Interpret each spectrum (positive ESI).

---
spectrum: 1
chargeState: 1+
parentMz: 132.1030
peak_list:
  86.0960: 95  # C5H12N+ (loss of CH2O2)
  87.0991: 6
  90.0552: 6  # C3H8NO2+ (loss of C3H6)
  98.9875: 5
  112.0279: 6
  114.0915: 4  # C6H12NO+ (loss of H2O)
  119.0091: 2
  132.1035: 100  # C6H14NO2+ (precursor)
-> C6H14NO2+; most likely C6H13NO2 as [M+H]+. No structure assigned. Likely class: Carboxylic acids and derivatives. Confidence 0.99. Eluted at 7.0 min.
Ranked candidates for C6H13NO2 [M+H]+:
- 7% 2-(propylamino)propanoic acid, CCCNC(C)C(=O)O
- 7% Leucine, CC(C)CC(N)C(=O)O
- 86% none of these

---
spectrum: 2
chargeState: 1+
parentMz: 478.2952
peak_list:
  81.0710: 5  # C6H9+
  99.0809: 9  # C6H11O+
  147.1179: 5  # C11H15+
  171.1178: 6  # C13H15+
  177.1321: 5
  188.1649: 5  # C10H22NO2+
  216.0660: 5
  221.1551: 7  # C14H21O2+
  223.1488: 6
  241.2016: 6
  259.2051: 5  # C18H27O+
  263.1659: 6
  296.9610: 5
  307.1960: 5
  337.2274: 13
  337.2775: 100  # C21H37O3+
  338.2765: 16
  345.2794: 6
  363.2911: 5
  393.2817: 5
  425.3083: 6
  461.3289: 8
  462.3409: 5
  463.3313: 6
  475.2931: 8
  475.3223: 6
  476.3061: 7
  476.3390: 6
-> LPE 18:2, C23H44NO7P, [M+H]+; lysophosphatidylethanolamine by its class-specific fragments. The chain is known only by its carbons and double bonds. Eluted at 7.0 min.

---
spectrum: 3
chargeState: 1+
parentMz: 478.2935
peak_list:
  82.8832: 6
  83.0824: 6
  115.0613: 6
  125.0976: 6  # C8H13O+
  171.1154: 7
  189.1681: 8
  194.1655: 6
  195.1482: 6
  199.1522: 6
  201.1655: 7  # C15H21+
  221.1527: 12  # C14H21O2+
  224.1668: 6  # C13H22NO2+
  236.9485: 7
  241.2033: 7
  243.1764: 7  # C17H23O+
  307.2674: 8  # C20H35O2+
  337.1023: 6
  337.2422: 13  # C20H33O4+
  337.2749: 100  # C21H37O3+
  338.2771: 21
  415.3120: 6
  436.2804: 6  # C21H43NO6P+ (loss of C2H2O)
  443.3288: 8
  458.3502: 8
  461.2792: 6
  461.3289: 9
  475.3052: 22
  476.3128: 14
-> Level 3: LPE 18:2 | C23H44NO7P | [M+H]+. Eluted at 7.1 min.

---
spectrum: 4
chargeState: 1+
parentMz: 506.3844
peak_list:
  86.0944: 16
  119.0857: 13  # C9H11+
  121.1023: 9  # C9H13+
  132.1029: 31  # C6H14NO2+
  135.1206: 11
  161.0450: 10  # C6H9O5+
  175.1506: 10  # C13H19+
  177.1292: 10  # C12H17O+
  197.1365: 10
  214.1440: 12  # C11H20NO3+
  221.1548: 8  # C14H21O2+
  225.1663: 13  # C17H21+
  311.2670: 9
  321.2594: 13
  339.2686: 13
  340.2715: 13
  362.2816: 18
  375.2530: 9  # C23H35O4+
  387.2988: 8
  453.3362: 9  # C30H45O3+ (loss of 2 H2O + NH3)
  470.3633: 100  # C30H48NO3+ (loss of 2 H2O)
  471.3656: 27
  487.3336: 10
  488.3772: 46  # C30H50NO4+ (loss of H2O)
  489.3830: 15
  503.3695: 28
  504.3034: 10
  504.3695: 13
-> Composition C30H52NO5+; not identified further. Likely class: Steroids and steroid derivatives. Confidence 0.97. Eluted at 7.1 min.
Ranked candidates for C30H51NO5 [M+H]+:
- 12% leucinodeoxycholic acid, CC(C)CC(NC(=O)CCC(C)C1CCC2C3CCC4CC(O)CCC4(C)C3CC(O)C12C)C(=O)O
- 9% COC(=O)C(NC(=O)CCC(C)C1CCC2C3C(O)CC4CC(O)CCC4(C)C3CCC12C)C(C)C
- 5% CC(C)CC(NC(=O)CCC(C)C1CCC2C3CC(O)C4CC(O)CCC4(C)C3CCC12C)C(=O)O (in silico)
- 4% CC(C)C(CC(=O)O)NC(=O)CCC(C)C1CCC2C3C(O)CC4CC(O)CCC4(C)C3CCC12C
- 70% none of these

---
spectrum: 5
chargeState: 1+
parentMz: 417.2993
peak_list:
  106.0479: 25
  133.1070: 8
  145.0631: 22  # C5H9N2O3+
  156.9359: 6
  163.0716: 19  # C5H11N2O4+
  164.0788: 6
  221.1546: 5  # C14H21O2+
  237.2069: 7
  237.2243: 12  # C16H29O+
  255.2085: 6  # C14H27N2O2+
  266.2478: 13  # C17H32NO+
  284.2580: 8  # C17H34NO2+
  294.2411: 6  # C18H32NO2+
  304.2968: 7
  312.1703: 6
  312.2555: 100  # C18H34NO3+
  313.2595: 13
  361.2397: 7
  381.2758: 8  # C21H37N2O4+ (loss of 2 H2O)
  381.3210: 6
  383.2511: 5  # C20H35N2O5+ (loss of CH6O)
  397.3040: 10
  399.2851: 90  # C21H39N2O5+ (loss of H2O)
  400.2889: 17
  401.3323: 7
  415.2150: 8
  415.3176: 13
  417.2989: 27  # C21H41N2O6+ (precursor)
-> C21H41N2O6+; most likely C21H40N2O6 as [M+H]+. No structure assigned. Likely class: Carboxylic acids and derivatives. Confidence 0.94. Eluted at 7.2 min.
Ranked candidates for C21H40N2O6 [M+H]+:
- 20% CCCCCCCCCCCCCC(O)CC(=O)NCC(=O)NC(CO)C(=O)O (in silico)
- 4% CC(C)CCCCCCCCCCC(O)CC(=O)NCC(=O)NC(CO)C(=O)O (in silico)
- 76% none of these

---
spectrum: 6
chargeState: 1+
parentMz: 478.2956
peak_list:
  105.0716: 18  # C8H9+
  109.1039: 20
  117.0736: 16
  119.0866: 21  # C9H11+
  123.1189: 22  # C9H15+
  137.0951: 15  # C9H13O+
  149.0966: 35  # C10H13O+
  149.1337: 20  # C11H17+
  161.1355: 24
  169.0509: 15  # C8H9O4+
  175.0827: 18
  181.0997: 24  # C7H18O3P+
  221.1564: 18  # C14H21O2+
  253.9980: 15
  263.2409: 17  # C18H31O+
  276.8889: 14
  289.2297: 17
  299.2790: 17
  310.2259: 21
  337.2746: 100  # C21H37O3+
  459.3166: 20
  460.2813: 42  # C23H43NO6P+ (loss of H2O)
  462.3419: 22
  464.2889: 15
  475.2964: 20
  476.3152: 24
  476.3828: 17
  478.2993: 75  # C23H45NO7P+ (precursor)
-> Lipid: LPE 18:2 (C23H44NO7P, [M+H]+). Double-bond position and branching are not determined. Eluted at 7.2 min.

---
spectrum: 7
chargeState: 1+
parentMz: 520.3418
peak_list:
  83.0836: 15
  95.0845: 14  # C7H11+
  104.1062: 9  # C5H14NO+
  149.1303: 12
  150.1077: 10
  161.1324: 16  # C12H17+
  184.0756: 100
  189.1685: 10
  237.1478: 13  # C14H21O3+
  251.1992: 15  # C16H27O2+
  266.2926: 14
  317.1828: 9
  319.0315: 11
  337.2791: 10
  373.2781: 10  # C24H37O3+
  400.3320: 10
  446.3463: 9
  466.2926: 12  # C22H45NO7P+ (loss of C4H6)
  479.3083: 13
  488.3665: 9
  501.3178: 14
  507.5030: 11
  517.3034: 38
  517.3506: 89
  518.2744: 26
  518.3206: 26
  518.3554: 44
  520.3377: 53  # C26H51NO7P+ (precursor)
-> LPC 18:2, C26H50NO7P, [M+H]+; lysophosphatidylcholine by its class-specific fragments. Eluted at 7.2 min.

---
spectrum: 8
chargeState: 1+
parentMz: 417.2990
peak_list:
  106.0497: 26  # C3H8NO3+
  119.0853: 5  # C9H11+
  145.0594: 26
  149.0197: 4  # C3H5N2O5+
  161.1332: 4
  163.0730: 7  # C5H11N2O4+
  165.1617: 4
  197.1291: 5  # C10H17N2O2+
  201.2317: 7  # C12H29N2+
  229.1979: 7  # C17H25+
  237.2257: 17
  238.2280: 4
  261.1880: 5
  266.2491: 7  # C17H32NO+
  284.2632: 11
  305.2518: 5  # C20H33O2+
  312.2567: 100  # C18H34NO3+
  313.2614: 17
  357.2392: 4
  381.2722: 10  # C21H37N2O4+ (loss of 2 H2O)
  399.2865: 45  # C21H39N2O5+ (loss of H2O)
  399.3276: 9
  400.2886: 9
  415.1833: 5
  415.2883: 5
  415.3256: 9
  415.3681: 6
  417.2969: 29  # C21H41N2O6+ (precursor)
-> C21H41N2O6+; most likely C21H40N2O6 as [M+H]+. No structure assigned. Likely class: Carboxylic acids and derivatives. Confidence 0.94. Eluted at 7.2 min.
Ranked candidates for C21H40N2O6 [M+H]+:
- 20% CCCCCCCCCCCCCC(O)CC(=O)NCC(=O)NC(CO)C(=O)O (in silico)
- 4% CC(C)CCCCCCCCCCC(O)CC(=O)NCC(=O)NC(CO)C(=O)O (in silico)
- 76% none of these

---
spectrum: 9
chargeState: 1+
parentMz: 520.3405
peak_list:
  86.0953: 4  # C5H12N+
  104.1080: 13  # C5H14NO+
  105.0697: 2  # C8H9+
  123.1268: 2
  124.9961: 4
  137.0985: 2  # C9H13O+
  150.0093: 2
  184.0744: 54
  185.0783: 7
  223.1703: 2  # C14H23O2+
  251.1798: 3
  258.1096: 3  # C8H21NO6P+
  325.2008: 3
  385.2778: 4  # C25H37O3+
  387.1898: 2
  403.3281: 2
  414.2884: 2
  485.2816: 3
  499.3566: 3
  502.3244: 4
  503.3337: 4
  504.3434: 4
  505.3553: 3
  517.2545: 2
  517.3488: 26
  518.2997: 5
  518.3541: 11
  520.3445: 100  # C26H51NO7P+ (precursor)
-> lysophosphatidylcholine; LPC 18:2; C26H50NO7P; [M+H]+. Double-bond position and branching are not determined. Eluted at 7.2 min.

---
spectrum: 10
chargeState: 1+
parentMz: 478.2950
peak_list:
  81.0679: 21
  99.0784: 30
  111.0435: 18  # C6H7O2+
  125.0979: 19  # C8H13O+
  127.0813: 22
  128.0714: 23  # C6H10NO2+
  129.0549: 31  # C6H9O3+
  149.0599: 22  # C9H9O2+
  149.0995: 36
  151.0764: 19  # C9H11O2+
  179.1520: 20
  187.1506: 29  # C14H19+
  202.0727: 24
  221.1545: 43  # C14H21O2+
  245.1578: 20
  307.2702: 32
  327.1910: 23  # C14H32O6P+
  328.1843: 22
  329.2025: 21
  337.2777: 100  # C21H37O3+
  347.2941: 22
  361.2278: 19
  444.3115: 27
  460.3108: 21
  461.3365: 26
  475.2920: 43
  476.2597: 19
  476.3755: 19
-> Level 3: LPE 18:2 | C23H44NO7P | [M+H]+. Eluted at 7.2 min.

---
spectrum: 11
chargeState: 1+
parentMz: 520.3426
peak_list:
  99.0819: 7  # C6H11O+
  102.1041: 4
  104.1081: 26  # C5H14NO+
  115.0403: 7  # C5H7O3+
  124.9985: 8  # C2H6O4P+
  148.0048: 6
  151.1122: 5  # C10H15O+
  161.1317: 7  # C12H17+
  169.0984: 5  # C6H18O3P+
  184.0752: 76
  201.1356: 4
  211.1345: 4  # C12H19O3+
  221.1552: 5  # C14H21O2+
  229.1626: 4
  258.1121: 8
  317.1788: 4
  343.2597: 4
  405.3264: 4
  468.2597: 4
  469.3268: 4
  481.3003: 4
  487.3461: 7
  502.3293: 11  # C26H49NO6P+ (loss of H2O)
  505.3800: 4
  517.3484: 22
  518.3334: 8
  518.3887: 6
  520.3429: 100  # C26H51NO7P+ (precursor)
-> LPC 18:2, C26H50NO7P, [M+H]+; lysophosphatidylcholine by its class-specific fragments. Double-bond position and branching are not determined. Eluted at 7.2 min.

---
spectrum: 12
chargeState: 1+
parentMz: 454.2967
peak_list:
  85.0963: 3
  95.0837: 3
  96.0880: 3
  97.0975: 3
  105.0699: 3
  135.1174: 4
  146.0949: 3
  154.9434: 3
  167.0695: 3
  213.0257: 3
  219.1448: 3
  222.1552: 3
  252.1432: 3
  254.3192: 4
  257.2519: 5
  282.2858: 4
  307.2643: 14  # C20H35O2+
  313.2764: 100  # C19H37O3+
  314.2781: 22
  322.1013: 3
  326.7219: 3
  415.2827: 4
  424.1578: 3
  435.1654: 3
  438.2839: 3
  448.2478: 3
  452.3324: 6
  454.2923: 10  # C21H45NO7P+ (precursor)
-> lysophosphatidylethanolamine; LPE 16:0; C21H44NO7P; [M+H]+. The spectrum gives chain length, not branching or attachment site. Eluted at 7.3 min.

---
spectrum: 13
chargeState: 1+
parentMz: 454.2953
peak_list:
  105.0729: 4
  137.1327: 5  # C10H17+
  148.0644: 4
  177.0180: 4
  195.0990: 5
  203.1484: 5
  205.1080: 6
  221.0981: 4
  239.2356: 12  # C16H31O+
  240.2783: 5
  257.2522: 9
  258.0348: 5
  275.1639: 6
  282.1323: 4
  285.1808: 4  # C12H30O5P+
  307.2681: 14  # C20H35O2+
  313.2749: 100  # C19H37O3+
  314.2807: 11
  333.2443: 5
  351.0408: 4
  361.2888: 4  # C20H42O3P+ (loss of CH3NO4)
  411.3554: 4
  421.2901: 5
  433.2696: 5
  434.2687: 6
  435.2634: 5
  447.7426: 4
  452.3962: 6
-> lysophosphatidylethanolamine; LPE 16:0; C21H44NO7P; [M+H]+. The spectrum gives chain length, not branching or attachment site. Eluted at 7.3 min.

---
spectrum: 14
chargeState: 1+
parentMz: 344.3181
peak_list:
  81.0685: 1
  88.0751: 5  # C4H10NO+
  95.0849: 2  # C7H11+
  252.2719: 1
  253.2769: 1
  254.2874: 2  # C17H36N+ (loss of C3H6O3)
  264.2712: 2  # C18H34N+ (loss of C2H8O3)
  270.2833: 3  # C17H36NO+ (loss of C3H6O2)
  282.2813: 28  # C18H36NO+ (loss of C2H6O2)
  283.2835: 4
  300.2393: 1
  300.2910: 38  # C18H38NO2+ (loss of C2H4O)
  301.2943: 6
  302.2948: 1
  326.3100: 3  # C20H40NO2+ (loss of H2O)
  344.3175: 100  # C20H42NO3+ (precursor)
-> C20H42NO3+; most likely C20H41NO3 as [M+H]+. No structure assigned. Confidence 0.73. Eluted at 7.4 min.
Ranked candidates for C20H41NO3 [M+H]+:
- 10% 4-(hydroxymethyl)-2-methyl-6-tetradecyl-1,3-oxazinan-5-ol, CCCCCCCCCCCCCCC1OC(C)NC(CO)C1O
- 90% none of these

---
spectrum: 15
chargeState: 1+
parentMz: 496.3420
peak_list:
  97.0623: 5
  106.0486: 5  # C3H8NO3+
  125.0034: 8
  131.0897: 5
  155.0132: 9
  155.9177: 6
  165.0963: 8
  173.1035: 5
  184.0758: 100
  185.0770: 9
  217.1935: 5  # C16H25+
  221.0958: 6
  260.0603: 5
  313.2730: 12  # C19H37O3+
  393.2472: 9
  460.3205: 5  # C24H47NO5P+ (loss of 2 H2O)
  461.3164: 8
  476.2842: 7
  477.3056: 6
  479.3134: 7  # C24H48O7P+ (loss of NH3)
  479.3549: 5
  480.2729: 10
  481.3575: 5
  493.2525: 5
  493.3087: 5
  494.3228: 10
  494.4095: 5
  496.3427: 62  # C24H51NO7P+ (precursor)
-> Composition C24H51NO7P+; not identified further. Likely class: Glycerophospholipids. Confidence 0.98. Eluted at 7.4 min.

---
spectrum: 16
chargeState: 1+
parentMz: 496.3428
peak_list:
  106.0474: 9
  147.0797: 8  # C10H11O+
  151.0791: 9
  161.1298: 8
  163.1529: 14
  171.1196: 13  # C13H15+
  177.1304: 11
  184.0750: 100
  187.1512: 14
  203.1416: 10  # C14H19O+
  223.0722: 8  # C8H16O5P+
  229.0472: 9  # C6H14O7P+
  304.1692: 9
  313.2779: 15
  327.2300: 9  # C15H36O5P+
  329.2570: 13
  361.1550: 8
  385.2318: 9
  401.3468: 8
  443.3105: 12  # C21H48O7P+ (loss of C3H3N)
  461.3341: 14
  475.3275: 11
  477.3190: 12
  480.3669: 8
  493.3215: 12
  493.3391: 16
  494.3698: 12
  496.3447: 60  # C24H51NO7P+ (precursor)
-> [M+H]+ of LPC 16:0, C24H50NO7P (rule-based lipid annotation). Eluted at 7.4 min.

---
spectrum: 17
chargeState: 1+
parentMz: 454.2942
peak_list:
  83.0847: 2
  109.1017: 3
  135.1144: 2
  149.1353: 3
  155.0125: 3
  161.1308: 2
  162.0249: 4
  179.0492: 15
  216.0672: 8
  282.2813: 12  # C18H36NO+
  283.2834: 5
  313.2753: 100  # C19H37O3+
  314.2794: 17
  315.2785: 3
  317.2444: 2
  393.2412: 6  # C19H38O6P+ (loss of C2H7NO)
  436.2835: 30  # C21H43NO6P+ (loss of H2O)
  437.2900: 3
  452.2899: 5
  454.2948: 82  # C21H45NO7P+ (precursor)
-> [M+H]+ of LPE 16:0, C21H44NO7P (rule-based lipid annotation). Eluted at 7.4 min.

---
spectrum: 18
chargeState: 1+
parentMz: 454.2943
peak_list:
  81.0685: 3
  119.0850: 3
  123.1192: 3
  135.1173: 3
  137.1320: 2
  142.0272: 4
  179.0484: 6
  198.0621: 4
  216.0683: 5
  221.1560: 3
  282.2415: 3
  282.2846: 17
  283.2895: 3
  313.2752: 100  # C19H37O3+
  314.2782: 22
  393.2344: 8
  394.2467: 3
  436.2831: 40  # C21H43NO6P+ (loss of H2O)
  437.3140: 4
  438.2919: 2
  452.2290: 2
  452.2958: 4
  454.2955: 94  # C21H45NO7P+ (precursor)
-> lysophosphatidylethanolamine; LPE 16:0; C21H44NO7P; [M+H]+. The spectrum gives chain length, not branching or attachment site. Eluted at 7.5 min.

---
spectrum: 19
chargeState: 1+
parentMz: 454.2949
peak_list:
  97.0997: 3
  121.1017: 3
  165.1420: 3
  173.0278: 3
  175.1504: 5  # C13H19+
  179.0519: 11
  191.1833: 3
  198.0553: 3
  216.0688: 6
  239.1345: 3
  239.2447: 3
  258.0876: 3
  263.2404: 3
  282.2745: 5
  283.2801: 4
  292.2735: 3
  299.2679: 3
  313.2767: 100  # C19H37O3+
  314.2784: 11
  315.2851: 3
  393.2406: 8  # C19H38O6P+ (loss of C2H7NO)
  397.3286: 3
  435.3102: 4
  436.2855: 31  # C21H43NO6P+ (loss of H2O)
  437.2816: 10
  452.2852: 6
  452.4206: 5
  454.2945: 88  # C21H45NO7P+ (precursor)
-> LPE 16:0, C21H44NO7P, [M+H]+; lysophosphatidylethanolamine by its class-specific fragments. Branching and the place of the chain on the backbone are not determined. Eluted at 7.5 min.

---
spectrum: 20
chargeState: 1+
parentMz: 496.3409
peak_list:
  104.1079: 21  # C5H14NO+
  124.9992: 4  # C2H6O4P+
  184.0754: 65
  185.0766: 3
  313.2754: 4  # C19H37O3+
  478.3334: 4  # C24H49NO6P+ (loss of H2O)
  479.3310: 2
  496.3411: 100  # C24H51NO7P+ (precursor)
-> Lipid: LPC 16:0 (C24H50NO7P, [M+H]+). Branching and the place of the chain on the backbone are not determined. Eluted at 7.5 min.

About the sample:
Sample origin: Mus musculus
Acquired on: maXis
Preparation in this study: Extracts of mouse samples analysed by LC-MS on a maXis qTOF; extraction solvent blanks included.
Genotype: Cd8a knockout
Model: MUP-uPA
Dataset: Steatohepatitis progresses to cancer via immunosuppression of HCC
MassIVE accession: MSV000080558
